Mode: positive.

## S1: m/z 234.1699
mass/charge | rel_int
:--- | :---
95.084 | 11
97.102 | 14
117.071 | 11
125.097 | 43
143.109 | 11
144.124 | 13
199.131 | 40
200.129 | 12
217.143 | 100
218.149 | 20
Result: The ion is C11H24NO4+. RT = 4.4 min.
Fragment ions: 217.143 = C11H21O4+; 200.129 = C10H18NO3+; 125.097 = C8H13O+

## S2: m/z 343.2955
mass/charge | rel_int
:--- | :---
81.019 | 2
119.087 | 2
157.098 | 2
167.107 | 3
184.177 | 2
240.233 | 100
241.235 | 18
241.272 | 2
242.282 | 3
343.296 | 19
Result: The ion is C19H39N2O3+. Likely class: Carboxylic acids and derivatives. RT = 4.8 min.
Fragment ions: 343.296 = C19H39N2O3+ (precursor); 240.233 = C15H30NO+

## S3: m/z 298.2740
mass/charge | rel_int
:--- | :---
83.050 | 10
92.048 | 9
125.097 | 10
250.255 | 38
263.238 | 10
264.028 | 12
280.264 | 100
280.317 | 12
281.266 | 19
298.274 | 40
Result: The ion is C18H36NO2+. RT = 5.0 min.
Fragment ions: 298.274 = C18H36NO2+ (precursor); 280.264 = C18H34NO+; 83.050 = C5H7O+

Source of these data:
Organism or sample type: Homo sapiens
MS platform: maXis
Method: C18 reverse phase, ESI positive, maXis
Material: skin swab
Clinical group: psoriasis
Extract: ethanol-water (1:1)
Project: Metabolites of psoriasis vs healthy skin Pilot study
